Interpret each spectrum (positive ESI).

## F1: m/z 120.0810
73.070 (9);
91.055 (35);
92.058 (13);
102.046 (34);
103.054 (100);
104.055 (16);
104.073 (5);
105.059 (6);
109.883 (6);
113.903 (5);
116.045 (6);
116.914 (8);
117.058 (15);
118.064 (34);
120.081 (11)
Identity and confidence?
Composition C8H10N+; not identified further. (p = 1.00). It comes off at 0.5 min.
Peak formulas, by exact mass: 91.055 C7H7+ (loss of CH3N); 103.054 C8H7+ (loss of NH3); 120.081 C8H10N+ (precursor)

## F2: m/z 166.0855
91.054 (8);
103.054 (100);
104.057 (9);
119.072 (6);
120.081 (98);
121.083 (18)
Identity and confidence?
Composition C9H12NO2+; not identified further. Likely class: Carboxylic acids and derivatives. (p = 1.00). It comes off at 0.6 min.
Peak formulas, by exact mass: 91.054 C7H7+ (loss of C2H5NO2); 103.054 C8H7+ (loss of CH5NO2); 120.081 C8H10N+ (loss of CH2O2)

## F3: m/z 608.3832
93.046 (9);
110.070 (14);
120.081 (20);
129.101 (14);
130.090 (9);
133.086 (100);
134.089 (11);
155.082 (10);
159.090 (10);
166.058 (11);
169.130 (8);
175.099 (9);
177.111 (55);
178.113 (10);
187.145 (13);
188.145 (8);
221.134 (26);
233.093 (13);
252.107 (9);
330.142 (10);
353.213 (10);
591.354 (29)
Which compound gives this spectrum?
Best structure, with high confidence: HO-PEG13-OH, OCCOCCOCCOCCOCCOCCOCCOCCOCCOCCOCCOCCOCCO (C26H54O14, [M+NH4]+). Likely class: Organooxygen compounds. (p = 1.00). It comes off at 3.9 min.
Candidates for C26H54O14 [M+NH4]+, with the chance of each: HO-PEG13-OH, OCCOCCOCCOCCOCCOCCOCCOCCOCCOCCOCCOCCOCCO 1.00; none of these 0.00
Peak formulas, by exact mass: 133.086 C6H13O3+ (*CCOCCOCCO); 177.111 C8H17O4+ (*CCOCCOCCOCCO); 252.107 C9H18NO7+; 591.354 C26H55O14+ (loss of NH3)

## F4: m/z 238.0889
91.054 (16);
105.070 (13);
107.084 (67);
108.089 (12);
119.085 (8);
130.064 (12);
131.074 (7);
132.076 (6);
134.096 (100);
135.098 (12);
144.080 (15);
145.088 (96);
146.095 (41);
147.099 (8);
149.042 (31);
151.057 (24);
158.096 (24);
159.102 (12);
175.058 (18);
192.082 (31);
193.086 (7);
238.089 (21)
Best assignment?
Likely formula C12H15NO2S ([M+H]+, ion C12H16NO2S+). Likely class: Carboxylic acids and derivatives. (p = 0.98). It comes off at 4.1 min.
Candidates for C12H15NO2S [M+H]+, with the chance of each: 2-(3,4-dimethylphenyl)-1,3-thiazolidine-4-carboxylic acid, Cc1ccc(C2NC(C(=O)O)CS2)cc1C 0.16; 2-(3,5-dimethylphenyl)-1,3-thiazolidine-4-carboxylic acid, Cc1cc(C)cc(C2NC(C(=O)O)CS2)c1 0.16; none of these 0.68
Peak formulas, by exact mass: 91.054 C7H7+; 105.070 C8H9+; 107.084 C8H11+; 119.085 C9H11+; 130.064 C9H8N+; 134.096 C9H12N+; 144.080 C10H10N+ (loss of C2H6O2S); 146.095 C10H12N+ (loss of C2H4O2S); 149.042 C9H9S+ (loss of C3H7NO2); 151.057 C9H11S+ (loss of C3H5NO2); 158.096 C11H12N+ (loss of CH4O2S); 175.058 C11H11S+ (loss of CH5NO2); 192.082 C11H14NS+ (loss of CH2O2); 238.089 C12H16NO2S+ (precursor)

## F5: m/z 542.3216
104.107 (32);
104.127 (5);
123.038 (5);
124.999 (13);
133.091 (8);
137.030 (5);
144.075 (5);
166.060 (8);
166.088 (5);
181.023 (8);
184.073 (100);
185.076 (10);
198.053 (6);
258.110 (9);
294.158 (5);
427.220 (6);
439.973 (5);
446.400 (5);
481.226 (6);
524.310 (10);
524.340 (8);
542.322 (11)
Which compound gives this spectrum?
Lipid: LPC 20:5 (C28H48NO7P, [M+H]+). It comes off at 8.2 min.
Peak formulas, by exact mass: 104.107 C5H14NO+; 124.999 C2H6O4P+; 184.073 C5H15NO4P+; 427.220 C22H36O6P+; 524.310 C28H47NO6P+ (loss of H2O); 542.322 C28H49NO7P+ (precursor)

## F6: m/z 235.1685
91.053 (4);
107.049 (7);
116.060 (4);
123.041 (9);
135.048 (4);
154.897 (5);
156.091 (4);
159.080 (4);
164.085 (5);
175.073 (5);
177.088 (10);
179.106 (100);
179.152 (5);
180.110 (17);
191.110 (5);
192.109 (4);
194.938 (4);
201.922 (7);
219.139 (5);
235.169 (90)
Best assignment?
Likely formula C15H22O2 ([M+H]+, ion C15H23O2+). (p = 0.93). It comes off at 8.8 min.
Peak formulas, by exact mass: 91.053 C7H7+; 107.049 C7H7O+; 179.106 C11H15O2+ (loss of C4H8); 235.169 C15H23O2+ (precursor)

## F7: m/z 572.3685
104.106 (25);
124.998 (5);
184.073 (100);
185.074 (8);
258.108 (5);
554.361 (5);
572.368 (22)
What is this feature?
lysophosphatidylcholine; LPC 22:4; C30H54NO7P; [M+H]+. The chain is known only by its carbons and double bonds. It comes off at 9.1 min.
Peak formulas, by exact mass: 104.106 C5H14NO+; 124.998 C2H6O4P+; 184.073 C5H15NO4P+; 258.108 C8H21NO6P+; 554.361 C30H53NO6P+ (loss of H2O); 572.368 C30H55NO7P+ (precursor)

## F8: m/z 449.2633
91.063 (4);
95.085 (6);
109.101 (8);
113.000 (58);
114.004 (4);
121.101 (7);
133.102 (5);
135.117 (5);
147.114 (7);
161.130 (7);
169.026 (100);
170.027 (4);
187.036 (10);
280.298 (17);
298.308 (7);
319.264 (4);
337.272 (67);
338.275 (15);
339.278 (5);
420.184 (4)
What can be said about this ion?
Likely formula C22H41O7P ([M+H]+, ion C22H42O7P+). Likely class: Glycerophospholipids. (p = 0.91). It comes off at 9.3 min.
Candidates for C22H41O7P [M+H]+, with the chance of each: CCCCCC=CCC=CCCCCCCCC(=O)OCC(O)COP(=O)(O)OC 0.48; CCCCCC=CCC=CCCCCCCCC(=O)OC(CO)COP(=O)(O)OC (in silico) 0.05; none of these 0.47
Peak formulas, by exact mass: 95.085 C7H11+; 109.101 C8H13+; 113.000 CH6O4P+; 121.101 C9H13+; 133.102 C10H13+; 135.117 C10H15+; 169.026 C4H10O5P+; 187.036 C4H12O6P+; 319.264 C21H35O2+; 337.272 C21H37O3+

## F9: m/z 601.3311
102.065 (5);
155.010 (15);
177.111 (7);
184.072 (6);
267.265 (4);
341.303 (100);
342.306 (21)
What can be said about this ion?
[M+H]+ of LPI 18:0, C27H53O12P. (p = 0.93). It comes off at 9.4 min.
Peak formulas, by exact mass: 155.010 C3H8O5P+; 177.111 C8H17O4+; 341.303 C21H41O3+

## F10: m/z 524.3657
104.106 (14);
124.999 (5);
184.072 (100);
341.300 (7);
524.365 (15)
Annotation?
Composition C26H55NO7P+; not identified further. Likely class: Glycerophospholipids. (p = 1.00). It comes off at 9.5 min.
Peak formulas, by exact mass: 104.106 C5H14NO+; 124.999 C2H6O4P+; 184.072 C5H15NO4P+; 524.365 C26H55NO7P+ (precursor)

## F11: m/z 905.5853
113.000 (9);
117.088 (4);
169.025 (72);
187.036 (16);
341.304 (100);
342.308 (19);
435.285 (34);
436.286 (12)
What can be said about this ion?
Composition C44H91O14P2+; not identified further. (p = 0.92). It comes off at 10.5 min.
Peak formulas, by exact mass: 113.000 CH6O4P+; 169.025 C4H10O5P+; 187.036 C4H12O6P+; 341.304 C21H41O3+

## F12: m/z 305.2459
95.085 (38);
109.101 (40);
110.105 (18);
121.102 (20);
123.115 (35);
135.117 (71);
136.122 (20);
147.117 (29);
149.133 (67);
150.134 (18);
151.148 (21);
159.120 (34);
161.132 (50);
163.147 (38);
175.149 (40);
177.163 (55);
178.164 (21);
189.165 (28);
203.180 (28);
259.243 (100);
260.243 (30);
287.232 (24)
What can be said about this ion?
Composition C20H33O2+; not identified further. (p = 1.00). It comes off at 10.8 min.
Peak formulas, by exact mass: 95.085 C7H11+; 109.101 C8H13+; 121.102 C9H13+; 123.115 C9H15+; 135.117 C10H15+; 147.117 C11H15+; 149.133 C11H17+; 151.148 C11H19+; 161.132 C12H17+; 163.147 C12H19+; 175.149 C13H19+; 177.163 C13H21+; 203.180 C15H23+; 259.243 C19H31+ (loss of CH2O2)

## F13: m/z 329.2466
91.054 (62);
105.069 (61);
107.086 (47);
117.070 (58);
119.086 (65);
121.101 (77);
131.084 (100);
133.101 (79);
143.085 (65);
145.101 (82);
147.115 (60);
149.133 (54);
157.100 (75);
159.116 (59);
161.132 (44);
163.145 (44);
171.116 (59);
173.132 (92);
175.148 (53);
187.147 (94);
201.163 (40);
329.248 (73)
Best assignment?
Composition C22H33O2+; not identified further. (p = 1.00). It comes off at 10.8 min.
Peak formulas, by exact mass: 91.054 C7H7+; 105.069 C8H9+; 107.086 C8H11+; 117.070 C9H9+; 119.086 C9H11+; 121.101 C9H13+; 131.084 C10H11+; 133.101 C10H13+; 143.085 C11H11+; 145.101 C11H13+; 149.133 C11H17+; 157.100 C12H13+; 159.116 C12H15+; 161.132 C12H17+; 171.116 C13H15+; 173.132 C13H17+; 175.148 C13H19+; 187.147 C14H19+; 201.163 C15H21+; 329.248 C22H33O2+ (precursor)

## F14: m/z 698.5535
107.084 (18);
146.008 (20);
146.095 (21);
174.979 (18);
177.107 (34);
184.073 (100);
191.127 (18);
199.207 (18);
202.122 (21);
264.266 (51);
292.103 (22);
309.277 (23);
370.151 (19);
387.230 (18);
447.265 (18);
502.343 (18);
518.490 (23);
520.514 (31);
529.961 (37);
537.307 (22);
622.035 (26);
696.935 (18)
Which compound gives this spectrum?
[M+H]+ of HexCer 18:1;O2/16:1, C40H75NO8 (rule-based lipid annotation). Double-bond positions are not determined. It comes off at 12.7 min.
Peak formulas, by exact mass: 107.084 C8H11+; 146.008 C4H4NO5+; 191.127 C9H19O4+; 199.207 C13H27O+; 202.122 C13H16NO+; 264.266 C18H34N+; 292.103 C11H18NO8+; 309.277 C20H37O2+; 518.490 C34H64NO2+

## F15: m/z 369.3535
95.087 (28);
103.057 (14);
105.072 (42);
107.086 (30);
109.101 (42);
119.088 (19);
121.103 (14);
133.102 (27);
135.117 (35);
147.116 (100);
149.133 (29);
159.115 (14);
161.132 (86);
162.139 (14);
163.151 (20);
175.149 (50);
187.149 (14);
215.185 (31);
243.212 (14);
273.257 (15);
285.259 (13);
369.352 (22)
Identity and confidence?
Composition C27H45+; not identified further. Likely class: Steroids and steroid derivatives. (p = 1.00). It comes off at 13.4 min.
Peak formulas, by exact mass: 107.086 C8H11+; 109.101 C8H13+; 133.102 C10H13+; 135.117 C10H15+; 147.116 C11H15+; 161.132 C12H17+; 175.149 C13H19+; 187.149 C14H19+; 243.212 C18H27+; 273.257 C20H33+ (loss of C7H12); 285.259 C21H33+ (loss of C6H12); 369.352 C27H45+ (precursor)

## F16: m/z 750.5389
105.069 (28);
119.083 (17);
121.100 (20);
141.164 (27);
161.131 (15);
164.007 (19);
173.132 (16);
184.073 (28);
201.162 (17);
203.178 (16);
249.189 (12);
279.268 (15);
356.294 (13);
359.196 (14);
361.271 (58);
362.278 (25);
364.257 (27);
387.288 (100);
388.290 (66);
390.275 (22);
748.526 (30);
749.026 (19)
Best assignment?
Composition C43H77NO7P+; not identified further. Likely class: Glycerophospholipids. (p = 0.95). It comes off at 13.5 min.
Peak formulas, by exact mass: 105.069 C8H9+; 121.100 C9H13+; 141.164 C10H21+; 161.131 C12H17+; 173.132 C13H17+; 184.073 C5H15NO4P+; 201.162 C15H21+; 203.178 C15H23+; 279.268 C19H35O+; 356.294 C24H38NO+; 359.196 C18H32O5P+; 361.271 C23H37O3+; 362.278 C19H41NO3P+; 364.257 C18H39NO4P+; 387.288 C25H39O3+

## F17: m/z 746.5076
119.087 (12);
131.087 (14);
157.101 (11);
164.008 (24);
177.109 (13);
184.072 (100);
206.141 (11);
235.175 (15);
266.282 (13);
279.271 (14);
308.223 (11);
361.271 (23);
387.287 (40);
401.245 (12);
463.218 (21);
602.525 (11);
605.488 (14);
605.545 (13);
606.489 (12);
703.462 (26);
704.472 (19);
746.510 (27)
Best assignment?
Composition C41H74NNaO7P+; not identified further. Likely class: Glycerophospholipids. Another ion of the same compound would help confirm this. (p = 0.95). It comes off at 13.5 min.
Peak formulas, by exact mass: 157.101 C12H13+; 164.008 C2H8NNaO4P+; 266.282 C18H36N+; 308.223 C18H30NO3+; 463.218 C23H37NaO6P+; 605.488 C39H66NaO3+; 606.489 C40H64NO3+; 703.462 C39H69NaO7P+ (loss of C2H5N); 746.510 C41H74NNaO7P+ (precursor)

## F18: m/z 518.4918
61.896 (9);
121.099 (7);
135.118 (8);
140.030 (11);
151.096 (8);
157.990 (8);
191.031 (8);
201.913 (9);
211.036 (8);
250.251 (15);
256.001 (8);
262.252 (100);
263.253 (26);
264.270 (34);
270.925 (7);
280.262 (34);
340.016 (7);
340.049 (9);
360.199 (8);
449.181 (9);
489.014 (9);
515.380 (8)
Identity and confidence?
Level 3: Cer 34:2;O2 | C34H65NO3 | [M+H-H2O]+. It comes off at 13.5 min.
Peak formulas, by exact mass: 135.118 C10H15+; 250.251 C17H32N+; 262.252 C18H32N+; 264.270 C18H34N+; 280.262 C18H34NO+

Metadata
Organism or sample type: Homo sapiens
Instrument: maXis
Sample: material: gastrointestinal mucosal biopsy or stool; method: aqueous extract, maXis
Study: Human dataset
